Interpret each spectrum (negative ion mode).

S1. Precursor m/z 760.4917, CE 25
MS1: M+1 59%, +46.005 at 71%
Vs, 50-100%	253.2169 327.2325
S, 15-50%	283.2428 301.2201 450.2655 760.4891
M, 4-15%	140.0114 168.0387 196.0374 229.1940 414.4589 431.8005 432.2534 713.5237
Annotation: Assigned ions: 327.2325 C22H31O2-, 253.2169 C16H29O2-. PE 16:1_22:6, C43H72NO8P, [M-H]-; phosphatidylethanolamine by its class-specific fragments. Eluted at 7.8 min.

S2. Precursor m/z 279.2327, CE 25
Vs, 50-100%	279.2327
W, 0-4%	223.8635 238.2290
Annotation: The ion is C18H31O2-. Possibly formed in the source. (p = 0.96). Eluted at 7.8 min.

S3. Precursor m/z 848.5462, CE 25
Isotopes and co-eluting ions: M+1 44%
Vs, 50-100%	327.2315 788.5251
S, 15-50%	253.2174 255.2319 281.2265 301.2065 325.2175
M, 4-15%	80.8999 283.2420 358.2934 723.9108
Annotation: Fragments: 788.5251 C45H75NO8P-, 281.2265 C21H29-, 255.2319 C16H31O2-, 253.2174 C16H29O2-. [M+HCOO]- of PC 16:1_22:6, C46H78NO8P (rule-based lipid annotation). Eluted at 7.8 min.

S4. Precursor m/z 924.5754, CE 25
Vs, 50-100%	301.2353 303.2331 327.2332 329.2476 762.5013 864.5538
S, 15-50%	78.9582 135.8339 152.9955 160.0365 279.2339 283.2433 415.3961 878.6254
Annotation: Main product ions: 864.5538 C51H79NO8P-, 329.2476 C22H33O2-, 327.2332 C22H31O2-, 303.2331 C20H31O2-. Head-group and chain ions give phosphatidylcholine: PC 22:5_22:6, C52H82NO8P, [M+HCOO]-. Eluted at 7.9 min.

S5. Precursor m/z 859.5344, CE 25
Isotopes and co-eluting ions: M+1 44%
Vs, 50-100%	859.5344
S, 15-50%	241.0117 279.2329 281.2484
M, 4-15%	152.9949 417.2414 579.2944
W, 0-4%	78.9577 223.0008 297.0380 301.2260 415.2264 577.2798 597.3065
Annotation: Main product ions: 579.2944 C27H48O11P-, 417.2414 C21H38O6P-, 281.2484 C18H33O2-, 279.2329 C18H31O2-, 241.0117 C6H10O8P-, 152.9949 C3H6O5P-. Fragments are those of a phosphatidylinositol. Mass fits PI 18:1_18:2, C45H81O13P, as [M-H]-. Eluted at 7.9 min.

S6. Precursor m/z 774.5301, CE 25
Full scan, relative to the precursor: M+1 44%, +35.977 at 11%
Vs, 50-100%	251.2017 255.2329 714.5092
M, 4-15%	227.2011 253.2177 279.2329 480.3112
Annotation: Peaks explained: 714.5092 C39H73NO8P-, 279.2329 C18H31O2-, 255.2329 C16H31O2-, 251.2017 C16H27O2-. phosphatidylcholine; PC 16:0_16:2; C40H76NO8P; [M+HCOO]-. Double-bond positions are not determined. Eluted at 7.9 min.

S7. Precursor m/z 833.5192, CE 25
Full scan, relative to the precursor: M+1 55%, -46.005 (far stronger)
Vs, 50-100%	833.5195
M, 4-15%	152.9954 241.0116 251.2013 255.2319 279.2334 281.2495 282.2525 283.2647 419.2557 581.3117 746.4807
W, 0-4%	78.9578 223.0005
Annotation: Assigned ions: 283.2647 C18H35O2-, 251.2013 C16H27O2-, 241.0116 C6H10O8P-, 152.9954 C3H6O5P-. Level 3: PI 34:2 | C43H79O13P | [M-H]-. Eluted at 7.9 min.

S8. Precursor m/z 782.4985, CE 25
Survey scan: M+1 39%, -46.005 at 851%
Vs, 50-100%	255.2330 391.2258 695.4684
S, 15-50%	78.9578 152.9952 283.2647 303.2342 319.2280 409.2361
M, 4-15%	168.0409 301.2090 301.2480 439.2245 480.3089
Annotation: Fragments: 391.2258 C19H36O6P-, 255.2330 C16H31O2-. Level 3: PS 16:0_20:4 | C42H74NO10P | [M-H]-. Chain lengths come from the fragments; sn-positions and double-bond positions are open. Eluted at 7.9 min.

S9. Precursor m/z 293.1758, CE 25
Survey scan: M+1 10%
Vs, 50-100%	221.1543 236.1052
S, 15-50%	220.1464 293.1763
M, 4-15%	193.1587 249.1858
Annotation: Fragments: 249.1858 C16H25O2-, 221.1543 C14H21O2-, 193.1587 C13H21O-. The ion is C17H25O4-. (p = 1.00). Eluted at 7.9 min.

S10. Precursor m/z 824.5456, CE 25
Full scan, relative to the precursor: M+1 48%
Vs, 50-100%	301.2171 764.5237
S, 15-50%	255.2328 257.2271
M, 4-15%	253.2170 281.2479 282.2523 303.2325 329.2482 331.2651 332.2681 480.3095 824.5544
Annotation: Fragment formulas: 764.5237 C43H75NO8P-, 301.2171 C20H29O2-, 257.2271 C19H29-, 255.2328 C16H31O2-. Head-group and chain ions give phosphatidylcholine: PC 16:0_20:5, C44H78NO8P, [M+HCOO]-. Chain lengths come from the fragments; sn-positions and double-bond positions are open. Eluted at 7.9 min.

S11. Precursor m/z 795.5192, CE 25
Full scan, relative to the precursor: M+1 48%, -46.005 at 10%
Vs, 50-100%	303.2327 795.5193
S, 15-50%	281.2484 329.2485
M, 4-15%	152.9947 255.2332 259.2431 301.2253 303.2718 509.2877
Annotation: Assigned ions: 509.2877 C24H46O9P-, 329.2485 C22H33O2-, 303.2327 C20H31O2-, 281.2484 C18H33O2-, 255.2332 C16H31O2-, 152.9947 C3H6O5P-. phosphatidylglycerol (or its isomer BMP); PG 18:1_20:4; C44H77O10P; [M-H]-. Chain lengths come from the fragments; sn-positions and double-bond positions are open. Eluted at 7.9 min.

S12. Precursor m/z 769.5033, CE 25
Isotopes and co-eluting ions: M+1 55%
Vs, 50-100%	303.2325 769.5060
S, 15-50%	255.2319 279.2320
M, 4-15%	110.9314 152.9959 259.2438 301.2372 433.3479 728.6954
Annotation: Fragments: 303.2325 C20H31O2-, 301.2372 C17H33O4-, 279.2320 C18H31O2-, 259.2438 C19H31-, 255.2319 C16H31O2-, 152.9959 C3H6O5P-. Lipid: PG 36:4 (C42H75O10P, [M-H]-). Eluted at 7.9 min.

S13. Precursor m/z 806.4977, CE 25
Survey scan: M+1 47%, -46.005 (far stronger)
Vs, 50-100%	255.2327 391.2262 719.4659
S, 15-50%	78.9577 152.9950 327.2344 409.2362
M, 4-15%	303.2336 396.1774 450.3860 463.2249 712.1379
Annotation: Peaks explained: 391.2262 C19H36O6P-, 255.2327 C16H31O2-. PS 16:0_22:6, C44H74NO10P, [M-H]-; phosphatidylserine by its class-specific fragments. Chain lengths come from the fragments; sn-positions and double-bond positions are open. Eluted at 7.9 min.

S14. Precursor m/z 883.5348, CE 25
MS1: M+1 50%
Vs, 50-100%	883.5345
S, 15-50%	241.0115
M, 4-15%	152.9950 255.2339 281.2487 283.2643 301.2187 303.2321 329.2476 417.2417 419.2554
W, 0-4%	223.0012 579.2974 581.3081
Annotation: Peaks explained: 419.2554 C21H40O6P-, 303.2321 C20H31O2-, 283.2643 C18H35O2-, 281.2487 C18H33O2-, 241.0115 C6H10O8P-, 152.9950 C3H6O5P-. Fragments are those of a phosphatidylinositol. Mass fits PI 38:5, C47H81O13P, as [M-H]-. Only the total of carbons and double bonds is known. Eluted at 7.9 min.

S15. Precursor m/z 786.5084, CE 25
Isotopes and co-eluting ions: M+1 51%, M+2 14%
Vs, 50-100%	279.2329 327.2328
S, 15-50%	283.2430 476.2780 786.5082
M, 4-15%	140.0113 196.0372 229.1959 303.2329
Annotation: Fragments: 476.2780 C23H43NO7P-, 327.2328 C22H31O2-, 283.2430 C21H31-, 279.2329 C18H31O2-. [M-H]- of PE 18:2_22:6, C45H74NO8P (rule-based lipid annotation). Double-bond positions are not determined. Eluted at 8.0 min.

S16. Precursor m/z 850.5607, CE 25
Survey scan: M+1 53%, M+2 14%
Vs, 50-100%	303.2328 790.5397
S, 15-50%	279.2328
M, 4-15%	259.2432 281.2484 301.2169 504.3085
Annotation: Fragment formulas: 790.5397 C45H77NO8P-, 504.3085 C25H47NO7P-, 303.2328 C20H31O2-, 301.2169 C20H29O2-, 279.2328 C18H31O2-, 259.2432 C19H31-. [M+HCOO]- of PC 18:2_20:4, C46H80NO8P (rule-based lipid annotation). Eluted at 8.0 min.

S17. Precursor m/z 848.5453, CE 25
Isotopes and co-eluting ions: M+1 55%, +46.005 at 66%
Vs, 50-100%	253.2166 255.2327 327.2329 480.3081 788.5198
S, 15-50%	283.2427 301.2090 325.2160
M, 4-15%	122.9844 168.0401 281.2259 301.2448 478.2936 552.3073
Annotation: Peaks explained: 480.3081 C23H47NO7P-, 327.2329 C22H31O2-, 255.2327 C16H31O2-. Fragments are those of a phosphatidylcholine. Mass fits PC 16:1_22:6, C46H78NO8P, as [M+HCOO]-. Chain lengths come from the fragments; sn-positions and double-bond positions are open. Eluted at 8.0 min.

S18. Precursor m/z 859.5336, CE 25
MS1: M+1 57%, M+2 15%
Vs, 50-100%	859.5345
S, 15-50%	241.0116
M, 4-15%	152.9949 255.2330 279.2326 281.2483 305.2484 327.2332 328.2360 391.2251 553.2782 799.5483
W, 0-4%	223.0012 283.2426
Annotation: Fragment formulas: 305.2484 C20H33O2-, 241.0116 C6H10O8P-. PI 36:3, C45H81O13P, [M-H]-; phosphatidylinositol by its class-specific fragments. Sum composition; the individual chains are not resolved. Eluted at 8.0 min.

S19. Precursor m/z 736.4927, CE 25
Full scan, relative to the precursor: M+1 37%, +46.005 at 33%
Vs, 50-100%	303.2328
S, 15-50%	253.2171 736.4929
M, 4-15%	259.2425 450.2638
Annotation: Peaks explained: 303.2328 C20H31O2-, 259.2425 C19H31-, 253.2171 C16H29O2-. Lipid: PE 16:1_20:4 (C41H72NO8P, [M-H]-). Chain lengths come from the fragments; sn-positions and double-bond positions are open. Eluted at 8.0 min.

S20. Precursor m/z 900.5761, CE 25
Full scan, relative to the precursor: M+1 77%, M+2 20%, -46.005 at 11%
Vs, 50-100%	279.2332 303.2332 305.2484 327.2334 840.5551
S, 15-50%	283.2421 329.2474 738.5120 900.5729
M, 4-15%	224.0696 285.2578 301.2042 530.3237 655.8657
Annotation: Fragments are those of a phosphatidylcholine. Mass fits PC 42:9, C50H82NO8P, as [M+HCOO]-. Sum composition; the individual chains are not resolved. Eluted at 8.0 min.

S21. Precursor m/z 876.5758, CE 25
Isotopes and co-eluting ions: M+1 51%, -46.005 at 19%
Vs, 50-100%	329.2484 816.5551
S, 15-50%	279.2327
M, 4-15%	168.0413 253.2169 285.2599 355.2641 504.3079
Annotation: Main product ions: 816.5551 C47H79NO8P-, 504.3079 C25H47NO7P-, 329.2484 C22H33O2-, 279.2327 C18H31O2-. phosphatidylcholine; PC 18:2_22:5; C48H82NO8P; [M+HCOO]-. Double-bond positions are not determined. Eluted at 8.0 min.

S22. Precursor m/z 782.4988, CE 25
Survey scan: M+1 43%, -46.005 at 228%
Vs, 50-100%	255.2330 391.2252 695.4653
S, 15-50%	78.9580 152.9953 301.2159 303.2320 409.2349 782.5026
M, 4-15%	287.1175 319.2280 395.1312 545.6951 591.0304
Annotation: Fragment formulas: 695.4653 C39H68O8P-, 391.2252 C19H36O6P-, 255.2330 C16H31O2-. Head-group and chain ions give phosphatidylserine: PS 16:0_20:4, C42H74NO10P, [M-H]-. Eluted at 8.0 min.

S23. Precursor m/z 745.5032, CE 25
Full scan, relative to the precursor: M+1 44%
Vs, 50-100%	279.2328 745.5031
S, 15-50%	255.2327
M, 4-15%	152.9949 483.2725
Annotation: Peaks explained: 279.2328 C18H31O2-, 255.2327 C16H31O2-, 152.9949 C3H6O5P-. Level 3: PG 16:0_18:2 | C40H75O10P | [M-H]-. Chain lengths come from the fragments; sn-positions and double-bond positions are open. Eluted at 8.0 min.

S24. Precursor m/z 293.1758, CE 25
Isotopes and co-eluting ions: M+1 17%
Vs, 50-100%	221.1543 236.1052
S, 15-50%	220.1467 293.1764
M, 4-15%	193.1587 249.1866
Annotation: Ion C17H25O4-, likely [M-H]- of C17H26O4; structure open. (p = 0.97). Eluted at 8.0 min.
Structure candidates for C17H26O4 [M-H]-, most likely first: CC(C)(C)C1=CC(O)(CCC(=O)O)C=C(C(C)(C)C)C1=O (0.36) | CCOC(=O)C1=CC(O)(C(C)(C)C)C(=O)C(C(C)(C)C)=C1 (0.04) | (3,5-ditert-butyl-4-hydroxyphenyl) 3-hydroxypropanoate, CC(C)(C)c1cc(OC(=O)CCO)cc(C(C)(C)C)c1O (0.04) | none of these (0.56)

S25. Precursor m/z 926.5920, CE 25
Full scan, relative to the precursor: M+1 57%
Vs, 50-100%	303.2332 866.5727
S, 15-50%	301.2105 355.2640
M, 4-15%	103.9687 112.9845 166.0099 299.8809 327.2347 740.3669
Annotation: Fragments: 355.2640 C24H35O2-, 303.2332 C20H31O2-. Lipid: PC 20:4_24:6 (C52H84NO8P, [M+HCOO]-). Eluted at 8.0 min.

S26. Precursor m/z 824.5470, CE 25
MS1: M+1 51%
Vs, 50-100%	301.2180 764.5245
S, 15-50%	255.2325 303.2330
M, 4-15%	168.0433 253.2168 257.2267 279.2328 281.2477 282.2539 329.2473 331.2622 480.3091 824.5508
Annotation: Assigned ions: 764.5245 C43H75NO8P-, 301.2180 C20H29O2-. Fragments are those of a phosphatidylcholine. Mass fits PC 16:0_20:5, C44H78NO8P, as [M+HCOO]-. Eluted at 8.0 min.

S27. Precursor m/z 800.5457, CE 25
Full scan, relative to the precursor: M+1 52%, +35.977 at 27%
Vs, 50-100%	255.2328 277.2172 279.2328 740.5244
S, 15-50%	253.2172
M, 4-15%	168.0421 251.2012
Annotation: [M+HCOO]- of PC 34:3, C42H78NO8P (rule-based lipid annotation). Only the total of carbons and double bonds is known. Eluted at 8.0 min.

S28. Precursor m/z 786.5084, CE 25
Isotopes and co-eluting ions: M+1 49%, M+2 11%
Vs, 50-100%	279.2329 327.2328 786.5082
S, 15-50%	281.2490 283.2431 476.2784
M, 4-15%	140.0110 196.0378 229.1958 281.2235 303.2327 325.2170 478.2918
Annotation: Peaks explained: 476.2784 C23H43NO7P-, 327.2328 C22H31O2-, 325.2170 C22H29O2-, 283.2431 C21H31-, 281.2490 C18H33O2-, 279.2329 C18H31O2-. phosphatidylethanolamine; PE 18:2_22:6; C45H74NO8P; [M-H]-. Double-bond positions are not determined. Eluted at 8.1 min.

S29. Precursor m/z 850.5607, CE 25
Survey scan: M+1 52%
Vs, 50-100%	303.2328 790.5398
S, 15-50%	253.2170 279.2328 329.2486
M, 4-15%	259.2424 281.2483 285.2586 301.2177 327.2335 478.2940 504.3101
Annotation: Assigned ions: 790.5398 C45H77NO8P-, 303.2328 C20H31O2-. PC 38:6, C46H80NO8P, [M+HCOO]-; phosphatidylcholine by its class-specific fragments. Only the total of carbons and double bonds is known. Eluted at 8.1 min.

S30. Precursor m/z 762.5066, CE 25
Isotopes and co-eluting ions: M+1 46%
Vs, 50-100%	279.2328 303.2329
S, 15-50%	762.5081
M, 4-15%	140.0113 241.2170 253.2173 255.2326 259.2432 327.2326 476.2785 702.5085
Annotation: Main product ions: 303.2329 C20H31O2-, 279.2328 C18H31O2-. Head-group and chain ions give phosphatidylethanolamine: PE 18:2_20:4, C43H74NO8P, [M-H]-. Chain lengths come from the fragments; sn-positions and double-bond positions are open. Eluted at 8.1 min.

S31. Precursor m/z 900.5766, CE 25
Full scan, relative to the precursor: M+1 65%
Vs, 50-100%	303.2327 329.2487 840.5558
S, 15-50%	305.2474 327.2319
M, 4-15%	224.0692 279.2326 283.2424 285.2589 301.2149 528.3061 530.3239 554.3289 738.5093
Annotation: Fragment formulas: 840.5558 C49H79NO8P-, 329.2487 C22H33O2-, 327.2319 C22H31O2-, 305.2474 C20H33O2-, 303.2327 C20H31O2-, 283.2424 C21H31-. Lipid: PC 42:9 (C50H82NO8P, [M+HCOO]-). Sum composition; the individual chains are not resolved. Eluted at 8.1 min.

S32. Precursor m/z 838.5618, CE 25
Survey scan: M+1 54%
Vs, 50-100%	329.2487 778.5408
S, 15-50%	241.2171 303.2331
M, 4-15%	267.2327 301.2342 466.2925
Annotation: Fragments: 778.5408 C44H77NO8P-, 329.2487 C22H33O2-, 241.2171 C15H29O2-. Lipid: PC 15:0_22:5 (C45H80NO8P, [M+HCOO]-). Eluted at 8.1 min.

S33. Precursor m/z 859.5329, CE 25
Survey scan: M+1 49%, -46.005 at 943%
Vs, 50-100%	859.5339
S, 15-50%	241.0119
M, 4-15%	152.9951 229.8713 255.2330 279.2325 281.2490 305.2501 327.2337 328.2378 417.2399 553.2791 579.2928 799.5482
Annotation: Fragments are those of a phosphatidylinositol. Mass fits PI 36:3, C45H81O13P, as [M-H]-. Sum composition; the individual chains are not resolved. Eluted at 8.1 min.

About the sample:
Organism or sample type: Mus musculus
Mass spectrometer: Thermo Q Exactive Plus Orbitrap
Study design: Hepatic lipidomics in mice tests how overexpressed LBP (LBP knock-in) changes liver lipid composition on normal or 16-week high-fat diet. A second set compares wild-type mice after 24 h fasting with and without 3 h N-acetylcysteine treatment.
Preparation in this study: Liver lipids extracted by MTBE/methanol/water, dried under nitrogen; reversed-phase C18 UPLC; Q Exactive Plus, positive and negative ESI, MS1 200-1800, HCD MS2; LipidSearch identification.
Method: negative mode, reversed phase C18
Genotype: wild type
Time: 3 h NAC
Material: liver
Treatment: 24 h fasting then N-acetylcysteine
Project: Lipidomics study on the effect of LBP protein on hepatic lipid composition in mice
